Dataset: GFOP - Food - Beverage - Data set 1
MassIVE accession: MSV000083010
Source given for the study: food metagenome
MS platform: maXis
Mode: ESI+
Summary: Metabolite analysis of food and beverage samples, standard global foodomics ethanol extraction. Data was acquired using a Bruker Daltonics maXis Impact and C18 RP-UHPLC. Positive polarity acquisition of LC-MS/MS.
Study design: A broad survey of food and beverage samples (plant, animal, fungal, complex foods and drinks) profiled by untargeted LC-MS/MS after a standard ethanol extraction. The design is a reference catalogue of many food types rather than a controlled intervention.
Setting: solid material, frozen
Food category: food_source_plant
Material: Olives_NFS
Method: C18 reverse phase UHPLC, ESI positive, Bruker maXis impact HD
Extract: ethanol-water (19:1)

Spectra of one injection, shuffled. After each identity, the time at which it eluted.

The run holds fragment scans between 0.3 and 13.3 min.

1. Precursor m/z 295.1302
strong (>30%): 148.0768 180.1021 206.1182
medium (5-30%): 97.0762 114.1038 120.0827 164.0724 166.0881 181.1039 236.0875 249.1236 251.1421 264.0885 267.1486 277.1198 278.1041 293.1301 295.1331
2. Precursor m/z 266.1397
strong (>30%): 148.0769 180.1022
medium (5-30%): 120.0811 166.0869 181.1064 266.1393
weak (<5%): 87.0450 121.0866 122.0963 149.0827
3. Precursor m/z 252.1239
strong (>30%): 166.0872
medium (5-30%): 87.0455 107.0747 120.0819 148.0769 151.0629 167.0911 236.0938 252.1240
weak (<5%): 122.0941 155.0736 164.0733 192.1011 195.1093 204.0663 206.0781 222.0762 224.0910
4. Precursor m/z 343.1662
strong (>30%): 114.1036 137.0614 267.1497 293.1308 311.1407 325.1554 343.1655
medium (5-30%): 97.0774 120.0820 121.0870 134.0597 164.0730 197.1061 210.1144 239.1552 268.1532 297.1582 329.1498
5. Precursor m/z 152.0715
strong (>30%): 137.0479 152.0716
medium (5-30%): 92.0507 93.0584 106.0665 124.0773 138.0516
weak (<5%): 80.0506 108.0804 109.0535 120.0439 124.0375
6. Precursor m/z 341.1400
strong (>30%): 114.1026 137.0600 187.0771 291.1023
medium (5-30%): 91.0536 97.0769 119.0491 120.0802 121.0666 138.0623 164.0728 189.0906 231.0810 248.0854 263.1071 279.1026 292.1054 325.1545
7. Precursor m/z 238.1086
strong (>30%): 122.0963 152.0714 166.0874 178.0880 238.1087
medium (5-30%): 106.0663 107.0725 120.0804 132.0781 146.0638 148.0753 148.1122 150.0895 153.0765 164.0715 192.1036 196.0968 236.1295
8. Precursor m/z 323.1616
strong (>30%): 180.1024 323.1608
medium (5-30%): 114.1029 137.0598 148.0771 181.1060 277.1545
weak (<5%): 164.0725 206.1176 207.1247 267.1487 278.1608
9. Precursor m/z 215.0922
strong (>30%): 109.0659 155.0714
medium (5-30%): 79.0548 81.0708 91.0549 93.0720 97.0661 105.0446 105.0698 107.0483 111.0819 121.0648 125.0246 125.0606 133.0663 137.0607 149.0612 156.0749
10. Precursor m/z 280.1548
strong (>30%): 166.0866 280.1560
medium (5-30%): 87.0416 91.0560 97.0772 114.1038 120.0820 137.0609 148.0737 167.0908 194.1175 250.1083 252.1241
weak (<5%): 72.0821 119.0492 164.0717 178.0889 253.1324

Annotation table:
1 (295.1302): Ion C14H19N2O5+, likely [M+H]+ of C14H18N2O5; structure open. Class: Carboxylic acids and derivatives. Retention time: 52 s.
Candidates for C14H18N2O5 [M+H]+, with the chance of each: Aspartame, COC(=O)C(Cc1ccccc1)NC(=O)C(N)CC(=O)O: 0.10; something else: 0.90
Assigned peaks: 278.1041 = C14H16NO5+; 277.1198 = C14H17N2O4+; 264.0885 = C13H14NO5+; 249.1236 = C13H17N2O3+; 206.1182 = C12H16NO2+; 180.1021 = C10H14NO2+; 166.0881 = C9H12NO2+; 164.0724 = C9H10NO2+; 148.0768 = C9H10NO+; 97.0762 = C5H9N2+
2 (266.1397): The ion is C14H20NO4+. Retention time: 76 s.
Assigned peaks: 266.1393 = precursor; 180.1022 = C10H14NO2+; 166.0869 = C9H12NO2+; 148.0769 = C9H10NO+; 121.0866 = C5H13O3+; 120.0811 = C8H10N+
3 (252.1239): The ion is C13H18NO4+. Confidence 0.99. Retention time: 27 s.
Assigned peaks: 252.1240 = precursor; 236.0938 = C12H14NO4+; 166.0872 = C9H12NO2+; 148.0769 = C9H10NO+; 120.0819 = C8H10N+; 87.0455 = C4H7O2+
4 (343.1662): Ion C19H23N2O4+, likely [M+H]+ of C19H22N2O4; structure open. Confidence 0.71. Retention time: 191 s.
Assigned peaks: 343.1655 = precursor; 329.1498 = C18H21N2O4+; 325.1554 = C19H21N2O3+; 311.1407 = C18H19N2O3+; 293.1308 = C18H17N2O2+; 267.1497 = C17H19N2O+; 239.1552 = C16H19N2+; 210.1144 = C11H16NO3+; 197.1061 = C10H15NO3+•; 120.0820 = C8H10N+; 97.0774 = C5H9N2+
5 (152.0715): Ion C8H10NO2+, likely [M+H]+ of C8H9NO2; structure open. Class: Benzene and substituted derivatives. Retention time: 30 s.
Candidates for C8H9NO2 [M+H]+, with the chance of each: 4-(Methylamino)benzoic acid, CNc1ccc(C(=O)O)cc1: 0.34; 3-(methylamino)benzoic acid, CNc1cccc(C(=O)O)c1: 0.09; 2-ethylisonicotinic acid, CCc1cc(C(=O)O)ccn1: 0.09; something else: 0.48
Assigned peaks: 152.0716 = precursor; 124.0773 = C7H10NO+; 108.0804 = C7H10N+; 106.0665 = C7H8N+; 93.0584 = C6H7N+•; 92.0507 = C6H6N+
6 (341.1400): The ion is C20H21O5+. Confidence 0.99. Retention time: 201 s.
Assigned peaks: 291.1023 = C19H15O3+; 279.1026 = C18H15O3+; 263.1071 = C18H15O2+; 248.0854 = C17H12O2+•; 231.0810 = C17H11O+; 187.0771 = C12H11O2+; 119.0491 = C8H7O+
7 (238.1086): The ion is C12H16NO4+. Confidence 0.98. Retention time: 27 s.
Assigned peaks: 238.1087 = precursor; 192.1036 = C11H14NO2+; 178.0880 = C10H12NO2+; 166.0874 = C9H12NO2+; 164.0715 = C9H10NO2+; 152.0714 = C8H10NO2+; 148.1122 = C10H14N+; 122.0963 = C8H12N+; 106.0663 = C7H8N+
8 (323.1616): Ion C16H23N2O5+, likely [M+H]+ of C16H22N2O5; structure open. Class: Carboxylic acids and derivatives. Confidence 0.98. Retention time: 188 s.
Assigned peaks: 323.1608 = precursor; 180.1024 = C10H14NO2+; 148.0771 = C9H10NO+
9 (215.0922): The ion is C10H15O5+. Confidence 1.00. Retention time: 65 s.
Assigned peaks: 155.0714 = C8H11O3+; 149.0612 = C9H9O2+; 133.0663 = C9H9O+; 125.0606 = C7H9O2+; 125.0246 = C6H5O3+; 121.0648 = C8H9O+; 111.0819 = C7H11O+; 109.0659 = C7H9O+; 105.0698 = C8H9+; 97.0661 = C6H9O+; 91.0549 = C7H7+; 81.0708 = C6H9+; 79.0548 = C6H7+
10 (280.1548): The ion is C15H22NO4+. Confidence 0.99. Retention time: 193 s.
Assigned peaks: 280.1560 = precursor; 252.1241 = C13H18NO4+; 250.1083 = C13H16NO4+; 166.0866 = C9H12NO2+; 120.0820 = C8H10N+
